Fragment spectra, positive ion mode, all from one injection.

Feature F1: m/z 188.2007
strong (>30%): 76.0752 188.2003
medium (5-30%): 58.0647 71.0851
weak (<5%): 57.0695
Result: Ion C11H26NO+, likely [M+H]+ of C11H25NO; structure open. Likely class: Organonitrogen compounds. Estimated probability 0.99. RT = 6.0 min.
Fragment ions: 188.2003 C11H26NO+ precursor | 76.0752 C3H10NO+ | 71.0851 C5H11+ | 58.0647 C3H8N+ | 57.0695 C4H9+

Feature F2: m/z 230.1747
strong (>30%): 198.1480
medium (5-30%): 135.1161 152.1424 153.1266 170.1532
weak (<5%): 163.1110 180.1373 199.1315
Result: Ion C12H24NO3+, likely [M+H]+ of C12H23NO3; structure open. Estimated probability 0.98. RT = 6.7 min.
Fragment ions: 198.1480 C11H20NO2+ (CH4O lost) | 170.1532 C10H20NO+ (C2H4O2 lost) | 163.1110 C11H15O+ (CH9NO2 lost) | 153.1266 C10H17O+ (C2H7NO2 lost) | 152.1424 C10H18N+ (C2H6O3 lost) | 135.1161 C10H15+ (C2H9NO3 lost)

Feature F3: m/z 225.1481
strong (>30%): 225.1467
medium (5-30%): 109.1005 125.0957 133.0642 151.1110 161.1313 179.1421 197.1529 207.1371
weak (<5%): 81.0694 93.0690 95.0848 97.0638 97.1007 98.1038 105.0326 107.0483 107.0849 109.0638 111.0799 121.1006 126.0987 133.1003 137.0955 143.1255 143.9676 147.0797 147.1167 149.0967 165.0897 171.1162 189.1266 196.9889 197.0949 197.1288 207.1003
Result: Composition C13H21O3+; not identified further. Estimated probability 1.00. RT = 6.3 min.
Fragment ions: 225.1467 C13H21O3+ precursor | 207.1371 C13H19O2+ (H2O lost) | 197.1529 C12H21O2+ (CO lost) | 189.1266 C13H17O+ (2 H2O lost) | 179.1421 C12H19O+ (CH2O2 lost) | 171.1162 C13H15+ (3 H2O lost) | 165.0897 C10H13O2+ (C3H8O lost) | 161.1313 C12H17+ (CH2O2 + H2O lost) | 151.1110 C10H15O+ (C3H6O2 lost) | 147.1167 C11H15+ (C2H6O3 lost) | 147.0797 C10H11O+ (C3H10O2 lost) | 137.0955 C9H13O+ (C4H8O2 lost) | 133.1003 C10H13+ (C3H8O3 lost) | 125.0957 C8H13O+ | 121.1006 C9H13+ | 111.0799 C7H11O+ | 109.1005 C8H13+ | 109.0638 C7H9O+ | 107.0849 C8H11+ | 107.0483 C7H7O+ | 105.0326 C7H5O+ | 97.1007 C7H13+ | 97.0638 C6H9O+ | 95.0848 C7H11+ | 93.0690 C7H9+ | 81.0694 C6H9+

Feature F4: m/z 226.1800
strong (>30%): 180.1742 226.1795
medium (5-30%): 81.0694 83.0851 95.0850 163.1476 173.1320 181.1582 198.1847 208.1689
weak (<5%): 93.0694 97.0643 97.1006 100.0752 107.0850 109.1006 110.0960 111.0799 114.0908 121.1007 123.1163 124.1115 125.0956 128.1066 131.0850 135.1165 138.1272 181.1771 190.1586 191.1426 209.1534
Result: Composition C13H24NO2+; not identified further. Estimated probability 1.00. RT = 6.6 min.
Fragment ions: 226.1795 C13H24NO2+ precursor | 209.1534 C13H21O2+ (NH3 lost) | 208.1689 C13H22NO+ (H2O lost) | 198.1847 C12H24NO+ (CO lost) | 191.1426 C13H19O+ (H2O + NH3 lost) | 190.1586 C13H20N+ (2 H2O lost) | 181.1582 C12H21O+ (CH3NO lost) | 180.1742 C12H22N+ (CH2O2 lost) | 173.1320 C13H17+ (2 H2O + NH3 lost) | 163.1476 C12H19+ (CH5NO2 lost) | 138.1272 C9H16N+ (C4H8O2 lost) | 128.1066 C7H14NO+ (C6H10O lost) | 124.1115 C8H14N+ | 121.1007 C9H13+ | 114.0908 C6H12NO+ | 111.0799 C7H11O+ | 107.0850 C8H11+ | 100.0752 C5H10NO+ | 97.1006 C7H13+ | 97.0643 C6H9O+ | 95.0850 C7H11+ | 93.0694 C7H9+ | 83.0851 C6H11+ | 81.0694 C6H9+

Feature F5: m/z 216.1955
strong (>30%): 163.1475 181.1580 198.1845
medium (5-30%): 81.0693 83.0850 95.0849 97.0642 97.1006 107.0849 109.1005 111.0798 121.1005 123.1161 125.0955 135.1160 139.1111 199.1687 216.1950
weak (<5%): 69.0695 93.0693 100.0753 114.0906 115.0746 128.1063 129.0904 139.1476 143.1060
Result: Composition C12H26NO2+; not identified further. Estimated probability 1.00. RT = 6.1 min.
Fragment ions: 216.1950 C12H26NO2+ precursor | 199.1687 C12H23O2+ (NH3 lost) | 198.1845 C12H24NO+ (H2O lost) | 181.1580 C12H21O+ (H2O + NH3 lost) | 163.1475 C12H19+ (2 H2O + NH3 lost) | 139.1111 C9H15O+ (C3H11NO lost) | 135.1160 C10H15+ (C2H11NO2 lost) | 129.0904 C7H13O2+ (C5H13N lost) | 123.1161 C9H15+ (C3H11NO2 lost) | 121.1005 C9H13+ (C3H13NO2 lost) | 115.0746 C6H11O2+ | 114.0906 C6H12NO+ | 111.0798 C7H11O+ | 109.1005 C8H13+ | 107.0849 C8H11+ | 100.0753 C5H10NO+ | 97.1006 C7H13+ | 97.0642 C6H9O+ | 95.0849 C7H11+ | 93.0693 C7H9+ | 83.0850 C6H11+ | 81.0693 C6H9+

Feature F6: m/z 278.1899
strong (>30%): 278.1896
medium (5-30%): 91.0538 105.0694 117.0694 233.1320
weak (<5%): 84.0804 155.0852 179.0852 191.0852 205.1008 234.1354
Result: Composition C20H24N+; not identified further. Estimated probability 1.00. RT = 6.5 min.
Fragment ions: 278.1896 C20H24N+ precursor | 233.1320 C18H17+ (C2H7N lost) | 191.0852 C15H11+ (C5H13N lost) | 155.0852 C12H11+ | 117.0694 C9H9+ | 105.0694 C8H9+ | 91.0538 C7H7+ | 84.0804 C5H10N+

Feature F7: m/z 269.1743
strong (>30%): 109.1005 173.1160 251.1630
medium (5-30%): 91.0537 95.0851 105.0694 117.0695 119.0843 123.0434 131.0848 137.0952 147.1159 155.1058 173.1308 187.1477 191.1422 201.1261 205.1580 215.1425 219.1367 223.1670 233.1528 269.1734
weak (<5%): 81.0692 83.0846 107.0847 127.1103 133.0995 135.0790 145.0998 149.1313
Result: Composition C15H25O4+; not identified further. Estimated probability 1.00. RT = 6.4 min.
Fragment ions: 269.1734 C15H25O4+ precursor | 251.1630 C15H23O3+ (H2O lost) | 233.1528 C15H21O2+ (2 H2O lost) | 219.1367 C14H19O2+ (CH6O2 lost) | 215.1425 C15H19O+ (3 H2O lost) | 205.1580 C14H21O+ (CH2O2 + H2O lost) | 201.1261 C14H17O+ (CH8O3 lost) | 191.1422 C13H19O+ (C2H6O3 lost) | 187.1477 C14H19+ (CH6O4 lost) | 173.1308 C13H17+ (C2H8O4 lost) | 173.1160 C9H17O3+ (C6H8O lost) | 155.1058 C9H15O2+ | 149.1313 C11H17+ | 147.1159 C11H15+ | 137.0952 C9H13O+ | 133.0995 C10H13+ | 131.0848 C10H11+ | 123.0434 C7H7O2+ | 119.0843 C9H11+ | 117.0695 C9H9+ | 109.1005 C8H13+ | 105.0694 C8H9+ | 95.0851 C7H11+ | 91.0537 C7H7+ | 81.0692 C6H9+

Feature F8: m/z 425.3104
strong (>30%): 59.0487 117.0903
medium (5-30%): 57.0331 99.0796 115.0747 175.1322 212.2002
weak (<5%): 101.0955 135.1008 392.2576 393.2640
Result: C21H44O8, [M+H]+: PPG (7) or an isomer (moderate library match). C(C)(CO)OCC(C)OCC(C)OCC(C)OCC(C)OCC(C)OCC(C)O. RT = 6.7 min.
Fragment ions: 175.1322 C9H19O3+ | 117.0903 C6H13O2+ | 115.0747 C6H11O2+ | 99.0796 C6H11O+ | 59.0487 C3H7O+ | 57.0331 C3H5O+

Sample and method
Instrument: LTQ Orbitrap Elite
Run type: blank
Method: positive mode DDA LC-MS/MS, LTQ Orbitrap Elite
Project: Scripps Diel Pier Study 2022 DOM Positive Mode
